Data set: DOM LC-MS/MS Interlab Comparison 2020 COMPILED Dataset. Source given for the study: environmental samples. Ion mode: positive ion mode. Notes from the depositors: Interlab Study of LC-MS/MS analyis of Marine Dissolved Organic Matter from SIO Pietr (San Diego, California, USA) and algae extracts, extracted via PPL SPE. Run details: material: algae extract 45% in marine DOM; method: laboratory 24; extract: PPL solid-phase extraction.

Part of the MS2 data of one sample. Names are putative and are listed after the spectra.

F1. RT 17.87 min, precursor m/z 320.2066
67.0544	3
85.0285	8 C4H5O2+
91.0543	4
93.0700	2
97.0648	2
97.1013	8 C7H13+
107.0856	5 C8H11+
109.0285	4
109.1012	2
111.0805	3
113.0234	5 C5H5O3+
119.0856	2
125.0962	21 C8H13O+
133.1013	26 C10H13+
135.0806	6 C9H11O+
143.0856	2
151.1118	14 C10H15O+
153.0912	14 C9H13O2+
157.1225	4
161.0963	22 C11H13O+
171.0807	4 C12H11O+
171.1018	3
179.1068	35
189.0912	19 C12H13O2+
193.1225	5 C12H17O2+
203.1279	72 C10H19O4+
207.1017	61 C12H15O3+
211.1330	57 C12H19O3+
221.1173	5 C13H17O3+ loss of C2H13NO3
225.1123	51 C12H17O4+ loss of C3H13NO2
239.1279	100 C13H19O4+ loss of C2H11NO2
243.1593	83 C13H23O4+ loss of C2H7NO2
257.1383	8 C13H21O5+ loss of C2H9NO
271.1541	34 C14H23O5+ loss of CH7NO
289.1647	12 C14H25O6+ loss of CH5N
303.1793	4
F2. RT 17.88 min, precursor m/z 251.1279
59.0494	3
95.0492	2
95.0856	3
107.0855	2
109.1014	2
117.0700	11 C9H9+
119.0856	2
121.1012	3
131.0858	4 C10H11+
133.1013	2
135.0805	3
137.0598	3
145.0650	100 C10H9O+
145.1014	3
147.1169	2
149.0965	4
159.0806	7 C11H11O+ loss of C3H8O3
159.1169	2
163.1119	3
169.0650	8 C12H9O+ loss of C2H10O3
173.0963	4
173.1325	3
177.0913	5 C11H13O2+ loss of C3H6O2
177.1275	2
183.0807	9 C13H11O+ loss of CH8O3
187.0756	53 C12H11O2+ loss of C2H8O2
191.0705	2
191.1068	11 C12H15O2+ loss of C2H4O2
191.1434	5
201.0912	46 C13H13O2+ loss of CH6O2
205.0861	14 C12H13O3+ loss of C2H6O
205.1588	2
219.1019	27 C13H15O3+ loss of CH4O
219.1380	4
233.1542	4
251.1291	9 precursor
F3. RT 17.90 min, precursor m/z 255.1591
81.0700	10 C6H9+
93.0699	10 C7H9+
95.0856	12 C7H11+
107.0493	10 C7H7O+
107.0856	14 C8H11+
109.1013	9 C8H13+
111.0805	17 C7H11O+
115.0391	25 C5H7O3+
121.1012	14 C9H13+
123.0805	9 C8H11O+
135.0806	11 C9H11O+
135.1169	17 C10H15+
139.0755	41 C8H11O2+
145.1012	10 C11H13+
149.0963	10 C10H13O+
149.1327	20 C11H17+
159.1170	22 C12H15+ loss of C2H8O4
163.0755	9
163.1118	17 C11H15O+ loss of C3H8O3
167.1068	17 C10H15O2+ loss of C4H8O2
173.0963	8 C12H13O+ loss of C2H10O3
177.0913	11 C11H13O2+ loss of C3H10O2
177.1276	50 C12H17O+ loss of C2H6O3
187.1119	15 C13H15O+ loss of CH8O3
191.1066	10 C12H15O2+ loss of C2H8O2
195.1018	82 C11H15O3+ loss of C3H8O
195.1381	55 C12H19O2+ loss of C2H4O2
205.1225	32 C13H17O2+ loss of CH6O2
209.0964	18
209.1539	10 C13H21O2+ loss of CH2O2
223.0969	22
223.1331	27 C13H19O3+ loss of CH4O
227.1279	11 C12H19O4+ loss of C2H4
237.1489	11 C14H21O3+ loss of H2O
241.1436	100 C13H21O4+ loss of CH2
255.1587	15 precursor
F4. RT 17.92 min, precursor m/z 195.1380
67.0544	26 C5H7+
69.0701	8 C5H9+
79.0543	18 C6H7+
81.0699	53 C6H9+
83.0491	6 C5H7O+
83.0856	10 C6H11+
89.0598	8
91.0543	13 C7H7+
93.0700	46 C7H9+
95.0856	22 C7H11+
97.0649	11 C6H9O+ loss of C6H10O
107.0856	43 C8H11+ loss of C4H8O2
109.1013	9 C8H13+ loss of C4H6O2
111.0804	10 C7H11O+ loss of C5H8O
117.0700	12 C9H9+ loss of C3H10O2
119.0858	9 C9H11+ loss of C3H8O2
121.0649	12 C8H9O+ loss of C4H10O
121.1013	43 C9H13+ loss of C3H6O2
123.1170	6 C9H15+ loss of C3H4O2
131.0857	14 C10H11+ loss of C2H8O2
133.1013	26 C10H13+ loss of C2H6O2
135.0805	31 C9H11O+ loss of C3H8O
135.1169	57 C10H15+ loss of C2H4O2
139.0755	19 C8H11O2+ loss of C4H8
149.0961	8 C10H13O+ loss of C2H6O
149.1326	52 C11H17+ loss of CH2O2
153.0914	6 C9H13O2+ loss of C3H6
159.1169	29 C12H15+ loss of 2 H2O
163.0391	16
163.0755	13
163.1118	14 C11H15O+ loss of CH4O
167.1068	8 C10H15O2+ loss of C2H4
177.0912	7
177.1275	28 C12H17O+ loss of H2O
177.1639	11
195.1381	100 precursor
F5. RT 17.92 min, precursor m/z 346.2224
91.0542	2
95.0856	2
109.1013	2
111.0442	3
121.1014	2
125.0602	2
127.0755	2
133.1009	2
137.0963	3
149.0962	2
159.1170	3
163.1117	2
173.1325	3
181.1223	2
183.1166	2
191.1431	2
201.1274	4 C14H17O+
209.1536	7 C13H21O2+
212.1651	2
219.1384	8 C14H19O2+
219.2559	2
229.1224	4 C15H17O2+
237.1487	42 C14H21O3+
247.1333	13 C15H19O3+ loss of C2H13NO3
251.1655	2
262.1477	2
265.1438	100 C15H21O4+ loss of C2H11NO2
278.2206	2
279.1593	6 C16H23O4+ loss of CH9NO2
283.1539	4
286.1808	2
297.1337	2
297.1702	10 C16H25O5+ loss of CH7NO
300.1673	2
311.1851	2
328.1619	2
F6. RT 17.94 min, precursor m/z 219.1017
67.0544	5 C5H7+
81.0699	11 C6H9+
82.0733	8
95.0493	8 C6H7O+
107.0856	9 C8H11+
117.0700	12 C9H9+
119.0857	5 C9H11+
123.1169	21
124.1203	65
131.0856	13 C10H11+ loss of C3H4O3
133.1013	6 C10H13+ loss of C3H2O3
134.1046	8
141.0005	11
145.0649	100 C10H9O+ loss of C3H6O2
145.1013	12 C11H13+ loss of C2H2O3
147.1171	7 C11H15+ loss of C2O3
149.0961	5 C10H13O+ loss of C3H2O2
152.1152	18
159.0805	19 C11H11O+ loss of C2H4O2
159.1170	22
169.0647	8 C12H9O+ loss of CH6O2
169.1224	6
170.1257	40
173.0965	8 C12H13O+ loss of CH2O2
173.1325	8
177.0914	6 C11H13O2+ loss of C2H2O
183.0806	12 C13H11O+ loss of 2 H2O
187.0755	42 C12H11O2+ loss of CH4O
187.1118	6
188.1365	15
191.1064	7 C12H15O2+ loss of CO
201.0910	29 C13H13O2+ loss of H2O
201.1274	8
202.1519	9
205.0859	7 C12H13O3+ loss of CH2
219.1018	36 precursor
F7. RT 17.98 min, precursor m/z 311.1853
95.0857	16 C7H11+
107.0855	13 C8H11+
121.1014	14 C9H13+
123.0806	13 C8H11O+
131.0856	13 C10H11+
133.1012	15 C10H13+
145.1013	18 C11H13+
147.1171	12 C11H15+
149.0963	18 C10H13O+
159.0802	13 C11H11O+
159.1169	15 C12H15+
163.1122	14 C11H15O+
173.0966	15
173.1324	19 C13H17+
175.1120	12 C12H15O+
177.0914	16 C11H13O2+
183.1170	24 C14H15+
191.1068	22 C12H15O2+
201.1275	35 C14H17O+
205.1225	20 C13H17O2+
219.1018	32
219.1384	26 C14H19O2+ loss of C3H8O3
229.1228	18 C15H17O2+ loss of C2H10O3
233.1176	17 C14H17O3+ loss of C3H10O2
233.1540	23 C15H21O2+ loss of C2H6O3
237.1488	13 C14H21O3+ loss of C3H6O2
247.0964	13
247.1331	33 C15H19O3+ loss of C2H8O2
251.1070	13
251.1289	29 C14H19O4+ loss of C3H8O
251.1644	92 C15H23O3+ loss of C2H4O2
261.1490	23 C16H21O3+ loss of CH6O2
279.1226	24
279.1594	100 C16H23O4+ loss of CH4O
293.1741	21 C17H25O4+ loss of H2O
311.1848	29 precursor
F8. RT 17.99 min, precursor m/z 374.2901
95.0856	21 C7H11+
105.0702	10 C8H9+
107.0857	12 C8H11+
109.1012	11 C8H13+
119.0857	18 C9H11+
121.1011	19 C9H13+
131.0859	11 C10H11+
133.1013	26 C10H13+
135.0806	12 C9H11O+
137.0965	11 C9H13O+
145.1012	21 C11H13+
147.1170	24 C11H15+
149.0966	11 C10H13O+
151.1123	11 C10H15O+
159.1173	17 C12H15+
163.0757	9 C10H11O2+
163.1123	14 C11H15O+
171.1168	9 C13H15+
187.1120	10 C13H15O+
203.1282	10 C10H19O4+
213.1642	18
231.1748	19
233.1174	9
239.1799	11
249.1851	40
257.1901	22 C18H25O+
263.2007	59 C17H27O2+
275.2008	94 C18H27O2+ loss of C2H13NO3
281.2112	20 C17H29O3+ loss of C3H11NO2
289.1803	11
289.2164	100 C19H29O2+ loss of CH11NO3
293.1386	14
307.2267	41 C19H31O3+ loss of CH9NO2
314.1380	25
325.1646	15
325.2373	78 C19H33O4+ loss of CH7NO
F9. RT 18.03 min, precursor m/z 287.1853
81.0700	15 C6H9+
95.0856	21 C7H11+
107.0857	15 C8H11+
109.1013	16 C8H13+
111.0442	16 C6H7O2+
111.1169	22 C8H15+
115.0391	27 C5H7O3+
119.0856	13 C9H11+
121.1012	21 C9H13+
135.0806	15 C9H11O+
135.1170	16 C10H15+
143.0341	13 C6H7O4+
145.1013	12 C11H13+
149.0964	17 C10H13O+
159.1171	15 C12H15+
167.0340	26
167.1069	18 C10H15O2+
173.1329	13 C13H17+
177.0911	31
177.1276	14 C12H17O+
181.1589	32 C12H21O+
195.1016	32
199.0604	21
201.1640	16
209.1535	23 C13H21O2+ loss of C2H6O3
213.1272	12
219.1743	12
223.0969	20
227.1070	25
227.1426	15
237.1490	33 C14H21O3+ loss of CH6O2
237.1852	52
255.1016	12
255.1254	16
255.1593	100 C14H23O4+ loss of CH4O
269.1537	17
F10. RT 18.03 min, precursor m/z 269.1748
93.0700	18 C7H9+
95.0856	23 C7H11+
107.0856	23 C8H11+
111.0443	18 C6H7O2+
121.1013	30 C9H13+
125.0961	21 C8H13O+
131.0857	20 C10H11+
135.0806	24 C9H11O+
135.1169	20 C10H15+
145.1015	16 C11H13+
149.0963	38 C10H13O+
151.1119	42 C10H15O+
153.0912	100 C9H13O2+
159.1169	23 C12H15+
163.1118	16 C11H15O+
167.1071	20 C10H15O2+
177.0913	44
177.1275	24 C12H17O+ loss of C3H8O3
181.1589	51 C12H21O+ loss of C3H4O3
191.1070	25 C12H15O2+ loss of C3H10O2
191.1434	21 C13H19O+ loss of C2H6O3
195.1019	39 C11H15O3+ loss of C4H10O
205.0866	16
205.1228	22 C13H17O2+ loss of C2H8O2
209.0965	16
209.1173	36 C12H17O3+ loss of C3H8O
209.1539	25 C13H21O2+ loss of C2H4O2
219.1380	29 C14H19O2+ loss of CH6O2
227.0813	18
237.1123	41
237.1486	50 C14H21O3+ loss of CH4O
237.1849	20
251.1648	24 C15H23O3+ loss of H2O
255.0766	26
255.1593	44 C14H23O4+ loss of CH2
269.1749	49 precursor
F11. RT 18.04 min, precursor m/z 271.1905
81.0700	5 C6H9+
95.0855	6 C7H11+
107.0857	4
109.1014	7 C8H13+
119.0857	7 C9H11+
121.1013	6 C9H13+
133.1013	7 C10H13+
135.1169	4
137.0961	6 C9H13O+
147.1169	7 C11H15+
151.1121	5 C10H15O+
161.0963	6
161.1326	6 C12H17+
165.0914	5
165.1275	4 C11H17O+
175.1483	7 C13H19+ loss of C2H8O4
179.1069	11
179.1435	4 C12H19O+ loss of C3H8O3
183.1174	4 C14H15+ loss of CH12O4
185.1329	4
189.0913	4
193.1228	5 C12H17O2+ loss of C3H10O2
197.0964	4
197.1178	5 C11H17O3+ loss of C4H10O
197.1539	7 C12H21O2+ loss of C3H6O2
203.1431	5 C14H19O+ loss of CH8O3
207.1017	7
207.1384	5 C13H19O2+ loss of C2H8O2
211.1121	7
211.1330	5 C12H19O3+ loss of C3H8O
211.1486	4
211.1696	12 C13H23O2+ loss of C2H4O2
221.1177	4
221.1541	11 C14H21O2+ loss of CH6O2
239.1280	7
239.1644	100 C14H23O3+ loss of CH4O
F12. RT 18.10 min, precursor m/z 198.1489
55.0547	2
57.0702	2
67.0544	1
69.0700	2
79.0543	3
81.0700	5 C6H9+
82.0651	3
83.0855	2
93.0700	10 C7H9+
95.0855	4 C7H11+
96.0810	3
96.0889	3
107.0856	1
109.1013	3
110.1046	3
111.0806	2
120.0890	3
121.1012	11 C9H13+ loss of C2H7NO2
122.1047	3
123.0810	2
123.1169	2
124.0838	2
124.1204	3
138.0993	4
138.1279	100 C9H16N+ loss of C2H4O2
139.1119	2
152.1515	2
166.0942	2
166.1228	6 C10H16NO+ loss of CH4O
166.1303	2
170.1257	2
180.1465	4
180.1750	2
181.1224	10 C11H17O2+ loss of NH3
184.1334	93 C10H18NO2+ loss of CH2
198.1484	2 precursor
F13. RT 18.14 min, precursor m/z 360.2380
81.0700	8 C6H9+
85.0649	14 C5H9O+
93.0700	10 C7H9+
95.0857	6 C7H11+
107.0855	5 C8H11+
111.0441	7 C6H7O2+
121.1012	6 C9H13+
123.0803	7 C8H11O+
131.0858	6 C10H11+
133.1012	5 C10H13+
135.0803	5 C9H11O+
135.1171	9 C10H15+
145.1011	6 C11H13+
151.0757	7 C9H11O2+
153.0910	8 C9H13O2+
167.1069	8 C10H15O2+
171.1169	7 C13H15+
173.1327	21 C13H17+
187.1482	7 C14H19+
197.1326	9 C15H17+
215.1433	36 C15H19O+
216.9913	5
233.1539	100 C15H21O2+
243.1386	11 C16H19O2+
247.1696	32 C16H23O2+
251.1648	6 C15H23O3+
261.1487	20 C16H21O3+ loss of C2H13NO3
265.1798	7 C16H25O3+ loss of C2H9NO3
275.2010	7
279.1594	44 C16H23O4+ loss of C2H11NO2
293.1758	11 C17H25O4+ loss of CH9NO2
297.1700	5 C16H25O5+ loss of C2H9NO
307.2263	10
311.1492	6
311.1855	35 C17H27O5+ loss of CH7NO
328.1574	6
F14. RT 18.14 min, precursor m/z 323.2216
105.0700	3
107.0856	2
119.0857	14 C9H11+
131.0858	3
133.1013	9 C10H13+
143.0861	3
145.1013	3
147.1170	2
149.0961	2
157.1012	3
159.1172	2
161.0962	14 C11H13O+
171.1168	4
173.1328	7 C13H17+
175.1120	4 C12H15O+
183.1170	5
189.1275	3
193.1228	2
201.1273	3
203.1072	3
213.1277	2
219.1382	5 C14H19O2+
231.1019	2
231.1381	3
237.1634	3
245.1543	3
245.1903	13 C17H25O+ loss of C2H6O3
255.1743	7 C18H23O+ loss of CH8O3
263.1657	2
263.2005	6 C17H27O2+ loss of C2H4O2
273.1511	3
273.1851	100 C18H25O2+ loss of CH6O2
291.1593	3
291.1949	23 C18H27O3+ loss of CH4O
305.2113	9 C19H29O3+ loss of H2O
323.2221	3 precursor
F15. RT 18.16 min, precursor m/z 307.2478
57.0702	12 C4H9+
59.0494	100 C3H7O+
81.0699	7 C6H9+
95.0856	8 C7H11+
105.0699	7 C8H9+
107.0856	8 C8H11+
115.1119	27 C7H15O+
117.0911	14 C6H13O2+
119.0857	12 C9H11+
121.1013	6 C9H13+
123.0804	7 C8H11O+
133.1012	12 C10H13+
137.0963	7 C9H13O+
145.1012	9 C11H13+
147.1171	7 C11H15+
149.0963	9 C10H13O+
151.1118	7 C10H15O+
159.1170	11 C12H15+
163.1120	8 C11H15O+
173.0961	8
173.1325	7
173.1538	23 C10H21O2+
187.1119	10
201.1277	8
215.1068	8
219.1382	7
229.1221	9
233.1536	7
247.1331	14
257.1900	7
275.1282	13
275.1649	6
275.2009	40
289.1800	12
289.2164	14
307.2479	7 precursor
F16. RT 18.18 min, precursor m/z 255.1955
69.0700	12 C5H9+
81.0699	9 C6H9+
93.0699	9 C7H9+
95.0856	20 C7H11+
107.0492	13 C7H7O+
107.0856	31 C8H11+
109.1013	35 C8H13+
111.0805	10 C7H11O+
113.0598	11 C6H9O2+
121.1013	36 C9H13+
125.0600	11 C7H9O2+
135.0805	9 C9H11O+
135.1170	26 C10H15+
137.0963	13 C9H13O+
145.1013	17
149.0965	10
149.1326	17 C11H17+
151.1118	9 C10H15O+
159.1171	17 C12H15+ loss of C3H12O3
161.1326	16 C12H17+ loss of C3H10O3
163.1119	25
173.0962	14
177.1276	47 C12H17O+ loss of C3H10O2
177.1639	23 C13H21+ loss of C2H6O3
179.1431	20 C12H19O+ loss of C3H8O2
191.1068	22
191.1796	53 C14H23+ loss of CH2O2 + H2O
195.1018	24
195.1382	15 C12H19O2+ loss of C3H8O
201.1638	10 C15H21+ loss of 3 H2O
205.1224	20
219.1746	38 C15H23O+ loss of 2 H2O
223.0969	9
223.1330	45
237.1851	100 C15H25O2+ loss of H2O
255.1955	15 precursor
F17. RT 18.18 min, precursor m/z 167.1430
55.0546	7 C4H7+
67.0544	7 C5H7+
69.0700	20 C5H9+ loss of C6H10O
71.0492	6 C4H7O+ loss of C7H12
79.0543	12 C6H7+ loss of C5H12O
81.0699	14 C6H9+ loss of C5H10O
83.0491	7 C5H7O+ loss of C6H12
83.0856	20 C6H11+ loss of C5H8O
85.0649	5 C5H9O+ loss of C6H10
91.0542	4 C7H7+ loss of C4H12O
93.0699	30 C7H9+ loss of C4H10O
95.0855	16 C7H11+ loss of C4H8O
97.0285	4
97.0649	15 C6H9O+ loss of C5H10
97.1011	4 C7H13+ loss of C4H6O
107.0492	8
107.0856	57 C8H11+ loss of C3H8O
109.0649	9 C7H9O+ loss of C4H10
109.1013	15 C8H13+ loss of C3H6O
111.0207	6
111.0441	18
111.0805	14 C7H11O+ loss of C4H8
121.0648	5
121.1012	38 C9H13+ loss of C2H6O
123.0804	4 C8H11O+ loss of C3H8
123.1169	9 C9H15+ loss of C2H4O
125.0598	9
125.0962	13 C8H13O+ loss of C3H6
131.0855	4
135.0806	8
139.0755	12
139.1119	16 C9H15O+ loss of C2H4
149.0235	9
149.0963	17
149.1326	82 C11H17+ loss of H2O
167.1431	100 precursor
F18. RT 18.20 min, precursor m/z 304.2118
67.0543	2
79.0545	2
81.0699	8 C6H9+
85.0649	1
91.0544	1
93.0700	2
95.0492	1
95.0856	5 C7H11+
97.0648	2
99.0805	4
111.0805	2
117.0698	1
125.0598	12 C7H9O2+
129.0911	2
133.1014	3
135.1168	12 C10H15+
143.0703	4
149.1328	6 C11H17+
159.1169	26 C12H15+
161.1327	4
175.0968	5 C8H15O4+
177.1275	77 C12H17O+
179.1433	7 C12H19O+
187.1120	1
195.1017	2
195.1381	2
205.1224	14 C13H17O2+ loss of C2H13NO3
209.1537	100 C13H21O2+ loss of C2H9NO3
211.1693	2
218.8160	2
223.1331	9 C13H19O3+ loss of C2H11NO2
237.1487	7 C14H21O3+ loss of CH9NO2
255.1246	1
255.1592	27 C14H23O4+ loss of CH7NO
272.1646	1
287.1855	11 C15H27O5+ loss of NH3

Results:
F1 (320.2066): The ion is C15H30NO6+.
F2 (251.1279): C14H19O4+; most likely C14H18O4 as [M+H]+. No structure assigned.
F3 (255.1591): The ion is C14H23O4+. Confidence 0.97.
F4 (195.1380): The ion is C12H19O2+.
F5 (346.2224): C17H32NO6+; most likely C17H28O6 as [M+NH4]+. No structure assigned. Confidence 0.98.
F6 (219.1017): The ion is C13H15O3+.
F7 (311.1853): The ion is C17H27O5+. Confidence 1.00.
F8 (374.2901): C20H40NO5+; most likely C20H36O5 as [M+NH4]+. No structure assigned.
F9 (287.1853): C15H27O5+; most likely C15H26O5 as [M+H]+. No structure assigned.
F10 (269.1748): The ion is C15H25O4+. Confidence 0.99.
F11 (271.1905): C15H27O4+; most likely C15H26O4 as [M+H]+. No structure assigned.
F12 (198.1489): The ion is C11H20NO2+.
F13 (360.2380): C18H34NO6+; most likely C18H30O6 as [M+NH4]+. No structure assigned.
F14 (323.2216): The ion is C19H31O4+.
F15 (307.2478): C16H35O5+; most likely C16H34O5 as [M+H]+. No structure assigned. Likely class: Organooxygen compounds.
F16 (255.1955): The ion is C15H27O3+.
F17 (167.1430): The ion is C11H19O+.
F18 (304.2118): The ion is C15H30NO5+.
